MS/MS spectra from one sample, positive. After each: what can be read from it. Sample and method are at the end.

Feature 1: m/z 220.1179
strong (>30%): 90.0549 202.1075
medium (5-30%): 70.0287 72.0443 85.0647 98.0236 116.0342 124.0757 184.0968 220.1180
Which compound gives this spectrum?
[M+H]+ of pantothenic acid (C9H17NO5); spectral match. CC(C)(CO)C(O)C(=O)NCCC(=O)O. Compound class: Organooxygen compounds. RT = 57 s.
Assigned peaks: 220.1180 precursor; 202.1075 C9H16NO4+ (loss of H2O); 184.0968 C9H14NO3+ (loss of 2 H2O); 124.0757 C7H10NO+ (loss of C2H8O4); 116.0342 C4H6NO3+ (*C(=O)NCCC(=O)O); 98.0236 C4H4NO2+; 90.0549 C3H8NO2+; 85.0647 C5H9O+; 72.0443 C3H6NO+; 70.0287 C3H4NO+

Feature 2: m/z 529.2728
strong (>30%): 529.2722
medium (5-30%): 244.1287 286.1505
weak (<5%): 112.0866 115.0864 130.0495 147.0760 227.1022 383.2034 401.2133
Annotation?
Ion formula probably C21H37N8O8+. (p = 0.61). RT = 68 s.
Assigned peaks: 529.2722 precursor; 401.2133 C16H29N6O6+; 383.2034 C16H27N6O5+; 286.1505 C11H20N5O4+; 244.1287 C10H18N3O4+; 227.1022 C10H15N2O4+; 147.0760 C5H11N2O3+; 130.0495 C5H8NO3+; 115.0864 C5H11N2O+; 112.0866 C5H10N3+

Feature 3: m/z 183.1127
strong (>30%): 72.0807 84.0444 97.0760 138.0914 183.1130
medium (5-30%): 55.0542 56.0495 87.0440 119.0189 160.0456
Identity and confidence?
The ion is C9H15N2O2+. Possibly formed in the source. (p = 0.93). RT = 78 s.
Assigned peaks: 183.1130 precursor; 138.0914 C8H12NO+ (loss of CH3NO); 97.0760 C5H9N2+ (loss of C4H6O2); 87.0440 C4H7O2+ (loss of C5H8N2); 84.0444 C4H6NO+ (loss of C5H9NO); 72.0807 C4H10N+; 56.0495 C3H6N+; 55.0542 C4H7+

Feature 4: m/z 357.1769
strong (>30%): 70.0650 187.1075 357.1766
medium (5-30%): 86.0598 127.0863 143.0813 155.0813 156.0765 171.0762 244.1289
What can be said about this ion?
Likely formula C15H24N4O6 ([M+H]+, ion C15H25N4O6+). (p = 0.96). RT = 62 s.
Assigned peaks: 357.1766 precursor; 244.1289 C10H18N3O4+; 187.1075 C8H15N2O3+; 171.0762 C7H11N2O3+; 156.0765 C6H10N3O2+; 155.0813 C7H11N2O2+; 143.0813 C6H11N2O2+; 127.0863 C6H11N2O+; 86.0598 C4H8NO+; 70.0650 C4H8N+
Structure candidates for C15H24N4O6 [M+H]+, most likely first: CC(NC(=O)C1CCCN1C(=O)CNC(=O)C1CC(O)CN1)C(=O)O (in silico) (0.18); something else (0.82)

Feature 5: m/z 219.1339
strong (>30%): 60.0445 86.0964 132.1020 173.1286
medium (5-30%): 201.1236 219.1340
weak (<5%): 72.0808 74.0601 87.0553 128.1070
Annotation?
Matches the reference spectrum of Serylleucine. Formula C9H18N2O4, ion [M+H]+, structure N(C(=O)C(N)CO)C(CC(C)C)C(=O)O. Isomers are not excluded. Belongs to Organic acids and derivatives > Carboxylic acids and derivatives. RT = 67 s.
Assigned peaks: 219.1340 precursor; 201.1236 C9H17N2O3+ (loss of H2O); 173.1286 C8H17N2O2+ (loss of CH2O2); 132.1020 C6H14NO2+ (loss of C3H5NO2); 128.1070 C7H14NO+ (loss of C2H5NO3); 87.0553 C3H7N2O+; 86.0964 C5H12N+; 74.0601 C3H8NO+; 72.0808 C4H10N+; 60.0445 C2H6NO+

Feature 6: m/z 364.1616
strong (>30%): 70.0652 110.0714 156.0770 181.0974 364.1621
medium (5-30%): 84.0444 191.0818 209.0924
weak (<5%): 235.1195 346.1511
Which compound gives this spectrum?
Likely formula C16H21N5O5 ([M+H]+, ion C16H22N5O5+). Class: Polypeptides. (p = 0.91). RT = 62 s.
Assigned peaks: 364.1621 precursor; 209.0924 C10H13N2O3+; 191.0818 C10H11N2O2+; 181.0974 C9H13N2O2+; 156.0770 C6H10N3O2+; 110.0714 C5H8N3+; 84.0444 C4H6NO+; 70.0652 C4H8N+
Structure candidates, most likely first: O=C1CCC(C(=O)N2CCCC2C(=O)NC(Cc2cnc[nH]2)C(=O)O)N1 as [M+H]+ (in silico) (0.17); NC(CCC(=O)O)C(=O)N1CCCC1C(=O)NC(Cc1cnc[nH]1)C(=O)O as [M+H-H2O]+ (0.08); O=C1CCC(C(=O)NC(CC2C=NC=N2)C(=O)N2CCCC2C(=O)O)N1 as [M+H]+ (0.03); something else (0.72)

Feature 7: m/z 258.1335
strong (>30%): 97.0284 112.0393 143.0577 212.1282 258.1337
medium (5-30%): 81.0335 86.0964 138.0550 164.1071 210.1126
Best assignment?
The ion is C12H20NO5+. Class: Carboxylic acids and derivatives. (p = 0.99). RT = 71 s.
Assigned peaks: 258.1337 precursor; 212.1282 C11H18NO3+ (loss of CH2O2); 210.1126 C11H16NO3+ (loss of CH4O2); 164.1071 C10H14NO+ (loss of C2H6O4); 138.0550 C7H8NO2+; 112.0393 C5H6NO2+; 97.0284 C5H5O2+; 86.0964 C5H12N+; 81.0335 C5H5O+

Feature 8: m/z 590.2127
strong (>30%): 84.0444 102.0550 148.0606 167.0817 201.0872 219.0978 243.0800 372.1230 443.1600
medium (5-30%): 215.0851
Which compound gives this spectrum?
Likely formula C23H35N5O11S ([M+H]+, ion C23H36N5O11S+). Class: Polypeptides. (p = 0.98). RT = 56 s.
Assigned peaks: 443.1600 C18H27N4O7S+; 219.0978 C8H15N2O5+; 201.0872 C8H13N2O4+; 167.0817 C8H11N2O2+; 148.0606 C5H10NO4+; 102.0550 C4H8NO2+; 84.0444 C4H6NO+
Structure candidates for C23H35N5O11S [M+H]+, most likely first: CSCCC(NC(=O)C1CCC(=O)N1)C(=O)NC(CCC(=O)O)C(=O)NC(C)C(=O)NC(CCC(=O)O)C(=O)O (in silico) (0.23); something else (0.77)

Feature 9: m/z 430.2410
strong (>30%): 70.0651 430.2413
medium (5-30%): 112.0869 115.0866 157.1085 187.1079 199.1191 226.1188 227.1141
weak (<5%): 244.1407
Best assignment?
Likely formula C17H31N7O6 ([M+H]+, ion C17H32N7O6+). Class: Polypeptides. (p = 0.99). RT = 64 s.
Assigned peaks: 430.2413 precursor; 244.1407 C9H18N5O3+; 227.1141 C9H15N4O3+; 226.1188 C10H16N3O3+; 199.1191 C8H15N4O2+; 187.1079 C8H15N2O3+; 157.1085 C6H13N4O+; 115.0866 C5H11N2O+; 112.0869 C5H10N3+; 70.0651 C4H8N+

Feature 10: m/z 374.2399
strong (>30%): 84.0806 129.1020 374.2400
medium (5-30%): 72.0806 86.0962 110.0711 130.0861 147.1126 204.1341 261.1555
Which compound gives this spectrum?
Likely formula C16H31N5O5 ([M+H]+, ion C16H32N5O5+). Class: Polypeptides. (p = 0.96). RT = 73 s.
Assigned peaks: 374.2400 precursor; 261.1555 C10H21N4O4+; 204.1341 C8H18N3O3+; 147.1126 C6H15N2O2+; 130.0861 C6H12NO2+; 129.1020 C6H13N2O+; 110.0711 C5H8N3+; 86.0962 C5H12N+; 84.0806 C5H10N+; 72.0806 C4H10N+

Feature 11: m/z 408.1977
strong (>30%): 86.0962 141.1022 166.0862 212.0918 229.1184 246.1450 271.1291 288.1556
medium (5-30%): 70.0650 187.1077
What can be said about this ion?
Likely formula C16H29N3O9 ([M+H]+, ion C16H30N3O9+). (p = 0.98). RT = 65 s.
Assigned peaks: 288.1556 C12H22N3O5+; 271.1291 C12H19N2O5+; 246.1450 C10H20N3O4+; 229.1184 C10H17N2O4+; 212.0918 C10H14NO4+; 187.1077 C8H15N2O3+; 166.0862 C9H12NO2+; 141.1022 C7H13N2O+; 86.0962 C5H12N+; 70.0650 C4H8N+
Structure candidates for C16H29N3O9 [M+H]+, most likely first: CC(C)CC(NC(=O)C(N)CC(=O)NC1OC(CO)C(O)C(O)C1O)C(=O)O (in silico) (0.11); CCC(C)C(NC(=O)C(N)CC(=O)NC1OC(CO)C(O)C(O)C1O)C(=O)O (in silico) (0.04); something else (0.85)

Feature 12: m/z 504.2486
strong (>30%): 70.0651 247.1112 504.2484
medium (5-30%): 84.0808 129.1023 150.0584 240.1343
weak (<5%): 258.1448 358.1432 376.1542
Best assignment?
Likely formula C21H37N5O7S ([M+H]+, ion C21H38N5O7S+). Class: Polypeptides. (p = 1.00). RT = 73 s.
Assigned peaks: 504.2484 precursor; 376.1542 C15H26N3O6S+; 358.1432 C15H24N3O5S+; 258.1448 C11H20N3O4+; 240.1343 C11H18N3O3+; 150.0584 C5H12NO2S+; 129.1023 C6H13N2O+; 84.0808 C5H10N+; 70.0651 C4H8N+
Structure candidates for C21H37N5O7S [M+H]+, most likely first: CSCCC(NC(=O)C1CCCN1C(=O)C(CCC(=O)O)NC(=O)C(N)CCCCN)C(=O)O (in silico) (0.22); something else (0.78)

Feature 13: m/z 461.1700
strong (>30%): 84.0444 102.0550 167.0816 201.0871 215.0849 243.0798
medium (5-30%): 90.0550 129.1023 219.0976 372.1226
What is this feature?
Likely formula C18H28N4O8S ([M+H]+, ion C18H29N4O8S+). Class: Polypeptides. (p = 0.96). RT = 75 s.
Assigned peaks: 372.1226 C15H22N3O6S+ (loss of C3H7NO2); 219.0976 C8H15N2O5+; 201.0871 C8H13N2O4+; 167.0816 C8H11N2O2+; 129.1023 C6H13N2O+; 102.0550 C4H8NO2+; 90.0550 C3H8NO2+; 84.0444 C4H6NO+
Structure candidates, most likely first: CSCCC(NC(=O)C1CCC(=O)N1)C(=O)NC(CCC(=O)O)C(=O)NC(C)C(=O)O as [M+H]+ (in silico) (0.17); CSCCC(NC(=O)C(N)CCC(=O)O)C(=O)NC(CCC(=O)O)C(=O)NC(C)C(=O)O as [M+H-H2O]+ (in silico) (0.03); something else (0.80)

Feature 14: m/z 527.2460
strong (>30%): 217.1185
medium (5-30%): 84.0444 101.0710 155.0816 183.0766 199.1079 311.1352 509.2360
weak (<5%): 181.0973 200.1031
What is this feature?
Likely formula C22H34N6O9 ([M+H]+, ion C22H35N6O9+). Class: Polypeptides. (p = 0.99). RT = 73 s.
Assigned peaks: 509.2360 C22H33N6O8+ (loss of H2O); 311.1352 C13H19N4O5+; 199.1079 C9H15N2O3+; 183.0766 C8H11N2O3+; 155.0816 C7H11N2O2+; 101.0710 C4H9N2O+; 84.0444 C4H6NO+
Structure candidates for C22H34N6O9 [M+H]+, most likely first: CC(NC(=O)C1CCC(=O)N1)C(=O)NC(CCC(N)=O)C(=O)N1CCCC1C(=O)NC(C(=O)O)C(C)O (in silico) (0.18); something else (0.82)

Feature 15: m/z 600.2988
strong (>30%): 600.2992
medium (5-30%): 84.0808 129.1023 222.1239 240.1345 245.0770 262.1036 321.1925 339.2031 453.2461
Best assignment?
Likely formula C25H41N7O10 ([M+H]+, ion C25H42N7O10+). Class: Peptidomimetics. (p = 0.99). RT = 63 s.
Assigned peaks: 600.2992 precursor; 453.2461 C20H33N6O6+; 339.2031 C16H27N4O4+; 321.1925 C16H25N4O3+; 240.1345 C11H18N3O3+; 222.1239 C11H16N3O2+; 129.1023 C6H13N2O+; 84.0808 C5H10N+
Structure candidates for C25H41N7O10 [M+H]+, most likely first: CC(C)C(NC(=O)C(CCCCN)NC(=O)C1CCC(=O)N1)C(=O)NC(CC(N)=O)C(=O)NC(CCC(=O)O)C(=O)O (in silico) (0.13); something else (0.87)

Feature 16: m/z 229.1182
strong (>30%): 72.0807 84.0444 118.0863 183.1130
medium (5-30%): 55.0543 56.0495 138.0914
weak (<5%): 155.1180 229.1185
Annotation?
The ion is C10H17N2O4+. Class: Carboxylic acids and derivatives. (p = 1.00). RT = 77 s.
Assigned peaks: 229.1185 precursor; 183.1130 C9H15N2O2+ (loss of CH2O2); 155.1180 C8H15N2O+ (loss of C2H2O3); 138.0914 C8H12NO+ (loss of C2H5NO3); 118.0863 C5H12NO2+; 84.0444 C4H6NO+; 72.0807 C4H10N+; 56.0495 C3H6N+; 55.0543 C4H7+

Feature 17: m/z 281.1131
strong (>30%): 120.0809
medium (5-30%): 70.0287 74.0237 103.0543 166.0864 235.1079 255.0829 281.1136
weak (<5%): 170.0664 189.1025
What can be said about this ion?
Tentative: Asp-Phe (C13H16N2O5, [M+H]+), NC(CC(=O)O)C(O)=NC(Cc1ccccc1)C(=O)O, or a close isomer. Compound class: Carboxylic acids and derivatives. RT = 73 s.
Assigned peaks: 281.1136 precursor; 235.1079 C12H15N2O3+ (loss of CH2O2); 166.0864 C9H12NO2+; 120.0809 C8H10N+; 103.0543 C8H7+; 70.0287 C3H4NO+

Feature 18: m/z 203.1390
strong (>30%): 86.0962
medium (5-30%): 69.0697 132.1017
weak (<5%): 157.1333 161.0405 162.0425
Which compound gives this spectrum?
The ion is C9H19N2O3+. Class: Carboxylic acids and derivatives. Possibly formed in the source. (p = 1.00). RT = 72 s.
Assigned peaks: 132.1017 C6H14NO2+ (loss of C3H5NO); 86.0962 C5H12N+; 69.0697 C5H9+

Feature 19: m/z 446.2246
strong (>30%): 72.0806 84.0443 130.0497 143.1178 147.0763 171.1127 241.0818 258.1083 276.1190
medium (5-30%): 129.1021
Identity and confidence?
Likely formula C18H31N5O8 ([M+H]+, ion C18H32N5O8+). (p = 0.94). RT = 62 s.
Assigned peaks: 276.1190 C10H18N3O6+; 258.1083 C10H16N3O5+; 241.0818 C10H13N2O5+; 171.1127 C8H15N2O2+; 147.0763 C5H11N2O3+; 143.1178 C7H15N2O+; 130.0497 C5H8NO3+; 129.1021 C6H13N2O+; 84.0443 C4H6NO+; 72.0806 C4H10N+

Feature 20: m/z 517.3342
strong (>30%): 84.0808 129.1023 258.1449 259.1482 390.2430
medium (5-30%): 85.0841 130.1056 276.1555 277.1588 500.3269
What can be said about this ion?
Likely formula C23H44N6O7 ([M+H]+, ion C23H45N6O7+). Class: Polypeptides. (p = 0.93). RT = 67 s.
Assigned peaks: 276.1555 C11H22N3O5+; 258.1449 C11H20N3O4+; 129.1023 C6H13N2O+; 84.0808 C5H10N+

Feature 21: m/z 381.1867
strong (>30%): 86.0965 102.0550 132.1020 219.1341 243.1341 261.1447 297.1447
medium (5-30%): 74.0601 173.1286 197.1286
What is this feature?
Likely formula C15H28N2O9 ([M+H]+, ion C15H29N2O9+). Class: Carboxylic acids and derivatives. (p = 0.89). RT = 75 s.
Assigned peaks: 297.1447 C14H21N2O5+ (loss of CH8O4); 261.1447 C11H21N2O5+; 243.1341 C11H19N2O4+; 219.1341 C9H19N2O4+; 197.1286 C10H17N2O2+; 173.1286 C8H17N2O2+; 132.1020 C6H14NO2+; 102.0550 C4H8NO2+; 86.0965 C5H12N+; 74.0601 C3H8NO+

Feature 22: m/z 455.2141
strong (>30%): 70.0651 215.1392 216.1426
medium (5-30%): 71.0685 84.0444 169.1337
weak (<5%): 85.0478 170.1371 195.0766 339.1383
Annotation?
Likely formula C20H30N4O8 ([M+H]+, ion C20H31N4O8+). Class: Polypeptides. (p = 0.96). RT = 58 s.
Assigned peaks: 215.1392 C10H19N2O3+; 169.1337 C9H17N2O+; 84.0444 C4H6NO+; 70.0651 C4H8N+
Structure candidates, most likely first: CC(C)C(NC(=O)C1CCCN1C(=O)C(CCC(=O)O)NC(=O)C1CCC(=O)N1)C(=O)O as [M+H]+ (in silico) (0.14); CC(C)C(NC(=O)C1CCCN1C(=O)C(CCC(=O)O)NC(=O)C(N)CCC(=O)O)C(=O)O as [M+H-H2O]+ (in silico) (0.06); something else (0.80)

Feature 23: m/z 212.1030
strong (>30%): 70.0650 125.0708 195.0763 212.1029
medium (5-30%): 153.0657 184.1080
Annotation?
Likely formula C9H13N3O3 ([M+H]+, ion C9H14N3O3+). Class: Carboxylic acids and derivatives. (p = 0.98). RT = 70 s.
Assigned peaks: 212.1029 precursor; 195.0763 C9H11N2O3+ (loss of NH3); 184.1080 C8H14N3O2+ (loss of CO); 153.0657 C7H9N2O2+ (loss of C2H5NO); 125.0708 C6H9N2O+ (loss of C3H5NO2); 70.0650 C4H8N+
Structure candidates for C9H13N3O3 [M+H]+, most likely first: NC(=O)CC1NC(=O)C2CCCN2C1=O (in silico) (0.12); something else (0.88)

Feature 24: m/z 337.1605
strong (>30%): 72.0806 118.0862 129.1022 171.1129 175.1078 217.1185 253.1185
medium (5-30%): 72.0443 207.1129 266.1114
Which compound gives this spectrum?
Likely formula C13H24N2O8 ([M+H]+, ion C13H25N2O8+). Class: Carboxylic acids and derivatives. (p = 0.98). RT = 56 s.
Assigned peaks: 253.1185 C12H17N2O4+ (loss of CH8O4); 217.1185 C9H17N2O4+; 207.1129 C11H15N2O2+; 175.1078 C7H15N2O3+; 171.1129 C8H15N2O2+; 129.1022 C6H13N2O+; 118.0862 C5H12NO2+; 72.0806 C4H10N+; 72.0443 C3H6NO+
Structure candidates for C13H24N2O8 [M+H]+, most likely first: CC(C)C(NC(=O)CNC1OC(CO)C(O)C(O)C1O)C(=O)O (in silico) (0.08); CC(C)C(NC(=O)CNC(C=O)C(O)C(O)C(O)CO)C(=O)O (in silico) (0.03); CC(C)C(NC(=O)CNC1C(O)OC(CO)C(O)C1O)C(=O)O (in silico) (0.03); something else (0.86)

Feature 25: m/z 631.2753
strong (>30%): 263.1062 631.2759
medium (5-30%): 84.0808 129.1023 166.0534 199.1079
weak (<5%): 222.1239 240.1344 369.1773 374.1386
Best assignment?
Likely formula C26H42N6O10S ([M+H]+, ion C26H43N6O10S+). (p = 0.92). RT = 52 s.
Assigned peaks: 631.2759 precursor; 369.1773 C16H25N4O6+; 240.1344 C11H18N3O3+; 222.1239 C11H16N3O2+; 199.1079 C9H15N2O3+; 166.0534 C5H12NO3S+; 129.1023 C6H13N2O+; 84.0808 C5H10N+
Structure candidates for C26H42N6O10S [M+H]+, most likely first: CS(=O)CCC(NC(=O)C1CCCN1C(=O)C(CCC(=O)O)NC(=O)C(CCCCN)NC(=O)C1CCC(=O)N1)C(=O)O (in silico) (0.21); something else (0.79)

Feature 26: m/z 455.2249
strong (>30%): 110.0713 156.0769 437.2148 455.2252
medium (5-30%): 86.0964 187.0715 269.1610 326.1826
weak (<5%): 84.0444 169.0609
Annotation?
Likely formula C19H30N6O7 ([M+H]+, ion C19H31N6O7+). Class: Polypeptides. (p = 0.99). RT = 79 s.
Assigned peaks: 455.2252 precursor; 437.2148 C19H29N6O6+ (loss of H2O); 326.1826 C14H24N5O4+; 269.1610 C12H21N4O3+; 187.0715 C7H11N2O4+; 156.0769 C6H10N3O2+; 110.0713 C5H8N3+; 86.0964 C5H12N+; 84.0444 C4H6NO+
Structure candidates for C19H30N6O7 [M+H]+, most likely first: CCC(C)C(NC(=O)CNC(=O)C(N)CCC(=O)O)C(=O)NC(Cc1cnc[nH]1)C(=O)O (in silico) (0.12); CC(C)CC(NC(=O)CNC(=O)C(N)CCC(=O)O)C(=O)NC(Cc1cnc[nH]1)C(=O)O (in silico) (0.04); something else (0.84)

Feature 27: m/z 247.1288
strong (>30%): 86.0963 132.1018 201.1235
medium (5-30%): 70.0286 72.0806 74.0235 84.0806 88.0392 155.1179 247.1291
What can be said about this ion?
Likely formula C10H18N2O5 ([M+H]+, ion C10H19N2O5+). (p = 0.99). RT = 55 s.
Assigned peaks: 247.1291 precursor; 201.1235 C9H17N2O3+ (loss of CH2O2); 155.1179 C8H15N2O+ (loss of C2H4O4); 132.1018 C6H14NO2+; 88.0392 C3H6NO2+; 86.0963 C5H12N+; 84.0806 C5H10N+; 74.0235 C2H4NO2+; 72.0806 C4H10N+; 70.0286 C3H4NO+
Structure candidates for C10H18N2O5 [M+H]+, most likely first: beta-Aspartylleucine, CC(C)CC(NC(=O)CC(N)C(=O)O)C(=O)O (0.43); Asp-Ile, CCC(C)C(NC(=O)C(N)CC(=O)O)C(=O)O (0.03); something else (0.54)

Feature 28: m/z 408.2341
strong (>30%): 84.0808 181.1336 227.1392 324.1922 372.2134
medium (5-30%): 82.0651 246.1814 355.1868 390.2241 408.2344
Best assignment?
Likely formula C17H33N3O8 ([M+H]+, ion C17H34N3O8+). Class: Carboxylic acids and derivatives. (p = 0.97). RT = 55 s.
Assigned peaks: 408.2344 precursor; 390.2241 C17H32N3O7+ (loss of H2O); 372.2134 C17H30N3O6+ (loss of 2 H2O); 355.1868 C17H27N2O6+ (loss of 2 H2O + NH3); 324.1922 C16H26N3O4+ (loss of CH8O4); 246.1814 C11H24N3O3+; 227.1392 C11H19N2O3+; 181.1336 C10H17N2O+; 84.0808 C5H10N+; 82.0651 C5H8N+
Structure candidates for C17H33N3O8 [M+H]+, most likely first: CC(C)C(NC(=O)C(N)CCCCNCC(=O)C(O)C(O)C(O)CO)C(=O)O (in silico) (0.13); something else (0.87)

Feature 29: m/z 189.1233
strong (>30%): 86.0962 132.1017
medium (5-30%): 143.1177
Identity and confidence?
Likely formula C8H16N2O3 ([M+H]+, ion C8H17N2O3+). Class: Carboxylic acids and derivatives. (p = 0.98). RT = 71 s.
Assigned peaks: 143.1177 C7H15N2O+ (loss of CH2O2); 132.1017 C6H14NO2+ (loss of C2H3NO); 86.0962 C5H12N+
Structure candidates for C8H16N2O3 [M+H]+, most likely first: Gly-Ile, CCC(C)C(NC(=O)CN)C(=O)O (0.16); Gly-Leu, CC(C)CC(NC(=O)CN)C(=O)O (0.12); something else (0.72)

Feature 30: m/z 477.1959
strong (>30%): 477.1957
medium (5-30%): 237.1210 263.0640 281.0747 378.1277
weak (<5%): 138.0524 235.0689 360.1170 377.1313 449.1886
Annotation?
Likely formula C20H30N4O8 ([M+Na]+, ion C20H30N4NaO8+). Class: Polypeptides. (p = 0.94). RT = 59 s.
Assigned peaks: 477.1957 precursor; 378.1277 C15H21N3NaO7+ (loss of C5H9NO); 377.1313 C16H22N2NaO7+; 360.1170 C15H19N3NaO6+; 281.0747 C10H14N2NaO6+; 263.0640 C10H12N2NaO5+; 237.1210 C10H18N2NaO3+; 235.0689 C9H12N2NaO4+; 138.0524 C5H9NNaO2+
Structure candidates for C20H30N4O8 [M+Na]+, most likely first: CC(C)C(NC(=O)C1CCCN1C(=O)C(CCC(=O)O)NC(=O)C1CCC(=O)N1)C(=O)O (in silico) (0.21); something else (0.79)

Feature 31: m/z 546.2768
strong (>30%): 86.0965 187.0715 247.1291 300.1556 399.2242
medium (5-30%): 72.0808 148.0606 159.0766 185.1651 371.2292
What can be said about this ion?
Likely formula C23H39N5O10 ([M+H]+, ion C23H40N5O10+). Class: Carboxylic acids and derivatives. (p = 0.96). RT = 67 s.
Assigned peaks: 399.2242 C18H31N4O6+; 371.2292 C17H31N4O5+; 300.1556 C13H22N3O5+; 247.1291 C10H19N2O5+; 187.0715 C7H11N2O4+; 185.1651 C10H21N2O+; 159.0766 C6H11N2O3+; 148.0606 C5H10NO4+; 86.0965 C5H12N+; 72.0808 C4H10N+
Structure candidates for C23H39N5O10 [M+H]+, most likely first: CCC(C)C(NC(=O)C(CCC(=O)O)NC(=O)CN)C(=O)NC(C(=O)NC(CCC(=O)O)C(=O)O)C(C)C (in silico) (0.13); something else (0.87)

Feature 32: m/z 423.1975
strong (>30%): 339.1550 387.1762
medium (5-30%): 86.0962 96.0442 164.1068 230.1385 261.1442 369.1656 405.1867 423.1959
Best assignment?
Likely formula C17H30N2O10 ([M+H]+, ion C17H31N2O10+). Class: Carboxylic acids and derivatives. (p = 0.99). RT = 61 s.
Assigned peaks: 423.1959 precursor; 405.1867 C17H29N2O9+ (loss of H2O); 387.1762 C17H27N2O8+ (loss of 2 H2O); 369.1656 C17H25N2O7+ (loss of 3 H2O); 339.1550 C16H23N2O6+ (loss of CH8O4); 261.1442 C11H21N2O5+; 230.1385 C11H20NO4+; 164.1068 C10H14NO+; 96.0442 C5H6NO+; 86.0962 C5H12N+
Structure candidates for C17H30N2O10 [M+H]+, most likely first: CC(C)CC(NCC(=O)C(O)C(O)C(O)CO)C(=O)NC(CCC(=O)O)C(=O)O (in silico) (0.14); N-Fructosyl isoleucylglutamate, CCC(C)C(NCC1(O)OCC(O)C(O)C1O)C(=O)NC(CCC(=O)O)C(=O)O (0.05); CCC(C)C(NCC(=O)C(O)C(O)C(O)CO)C(=O)NC(CCC(=O)O)C(=O)O (in silico) (0.03); something else (0.78)

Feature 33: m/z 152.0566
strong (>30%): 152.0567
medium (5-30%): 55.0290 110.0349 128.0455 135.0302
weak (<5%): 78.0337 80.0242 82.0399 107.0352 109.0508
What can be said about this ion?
The ion is C5H6N5O+. Class: Imidazopyrimidines. (p = 1.00). RT = 66 s.
Assigned peaks: 152.0567 precursor; 135.0302 C5H3N4O+ (loss of NH3); 110.0349 C4H4N3O+ (loss of CH2N2); 109.0508 C4H5N4+ (loss of HNCO); 107.0352 C4H3N4+ (loss of CH3NO); 82.0399 C3H4N3+ (loss of C2H2N2O); 80.0242 C3H2N3+ (loss of C2H4N2O); 55.0290 C2H3N2+ (loss of C3H3N3O)

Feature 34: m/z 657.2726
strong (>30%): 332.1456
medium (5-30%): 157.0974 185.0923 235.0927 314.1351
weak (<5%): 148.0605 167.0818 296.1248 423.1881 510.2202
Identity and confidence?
Likely formula C27H40N6O13 ([M+H]+, ion C27H41N6O13+). Class: Peptidomimetics. (p = 0.95). RT = 59 s.
Assigned peaks: 332.1456 C13H22N3O7+; 314.1351 C13H20N3O6+; 185.0923 C8H13N2O3+; 157.0974 C7H13N2O2+
Structure candidates for C27H40N6O13 [M+H]+, most likely first: CC(C)C(NC(=O)C(CC(=O)O)NC(=O)C1CCC(=O)N1)C(=O)N1CCCC1C(=O)NC(CO)C(=O)NC(CCC(=O)O)C(=O)O (in silico) (0.22); something else (0.78)

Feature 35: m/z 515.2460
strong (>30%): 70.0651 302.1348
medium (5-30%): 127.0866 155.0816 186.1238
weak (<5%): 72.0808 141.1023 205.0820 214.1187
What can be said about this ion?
Likely formula C21H34N6O9 ([M+H]+, ion C21H35N6O9+). Class: Carboxylic acids and derivatives. (p = 0.99). RT = 76 s.
Assigned peaks: 302.1348 C12H20N3O6+; 186.1238 C8H16N3O2+; 155.0816 C7H11N2O2+; 127.0866 C6H11N2O+; 70.0651 C4H8N+
Structure candidates for C21H34N6O9 [M+H]+, most likely first: CC(C)C(NC(=O)C(N)CC(N)=O)C(=O)N1CCCC1C(=O)NCC(=O)NC(CCC(=O)O)C(=O)O (in silico) (0.21); something else (0.79)

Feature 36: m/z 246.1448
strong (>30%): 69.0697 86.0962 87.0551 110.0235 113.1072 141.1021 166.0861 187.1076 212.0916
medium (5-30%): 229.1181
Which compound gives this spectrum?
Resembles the [M+H]+ spectrum of aspartylleucine (CC(C)CC(NC(=O)C(N)CC(=O)O)C(=O)O, m/z 247.1288); the precursor differs by +HN -O. (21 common, 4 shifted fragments) That gives C10H19N3O4 ([M+H]+). The formula is firmer than the structure. RT = 72 s.
Assigned peaks: 229.1181 C10H17N2O4+ (loss of NH3); 187.1076 C8H15N2O3+ (loss of C2H5NO); 166.0861 C9H12NO2+ (loss of CH8N2O2); 141.1021 C7H13N2O+; 113.1072 C6H13N2+; 110.0235 C5H4NO2+; 87.0551 C3H7N2O+; 86.0962 C5H12N+; 69.0697 C5H9+

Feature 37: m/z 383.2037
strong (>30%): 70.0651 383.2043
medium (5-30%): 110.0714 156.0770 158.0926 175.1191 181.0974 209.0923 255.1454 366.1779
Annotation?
Likely formula C16H26N6O5 ([M+H]+, ion C16H27N6O5+). Class: Polypeptides. (p = 0.97). RT = 67 s.
Assigned peaks: 383.2043 precursor; 366.1779 C16H24N5O5+ (loss of NH3); 255.1454 C11H19N4O3+; 209.0923 C10H13N2O3+; 181.0974 C9H13N2O2+; 175.1191 C6H15N4O2+; 158.0926 C6H12N3O2+; 156.0770 C6H10N3O2+; 110.0714 C5H8N3+; 70.0651 C4H8N+
Structure candidates for C16H26N6O5 [M+H]+, most likely first: PyroGlu-Pro-Arg, NC(N)=NCCCC(NC(=O)C1CCCN1C(=O)C1CCC(=O)N1)C(=O)O (0.47); something else (0.53)

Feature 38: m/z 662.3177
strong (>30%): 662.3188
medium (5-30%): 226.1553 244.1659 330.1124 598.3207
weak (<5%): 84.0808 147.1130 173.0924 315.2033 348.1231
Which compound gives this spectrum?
Likely formula C27H47N7O10S ([M+H]+, ion C27H48N7O10S+). Class: Polypeptides. (p = 0.94). RT = 60 s.
Assigned peaks: 662.3188 precursor; 244.1659 C11H22N3O3+; 226.1553 C11H20N3O2+; 173.0924 C7H13N2O3+; 147.1130 C6H15N2O2+; 84.0808 C5H10N+
Structure candidates for C27H47N7O10S [M+H]+, most likely first: CC(NC(=O)C(N)CCC(=O)O)C(=O)NC(CCS(C)=O)C(=O)NC(C)C(=O)N1CCCC1C(=O)NC(CCCCN)C(=O)O (in silico) (0.17); something else (0.83)

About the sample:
Acquired on: Orbitrap Fusion Lumos
Preparation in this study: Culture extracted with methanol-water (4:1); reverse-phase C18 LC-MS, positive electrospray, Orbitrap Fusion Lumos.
Extract: methanol-water (4:1)
Run type: medium control
Treatment: cholic acid and deoxycholic acid without GR-7
Material: culture
Method: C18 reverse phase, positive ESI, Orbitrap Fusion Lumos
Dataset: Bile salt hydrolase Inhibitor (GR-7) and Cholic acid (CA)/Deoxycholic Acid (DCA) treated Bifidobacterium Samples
Tags: Bifidobacterium, Bile Acids, GR-7
MassIVE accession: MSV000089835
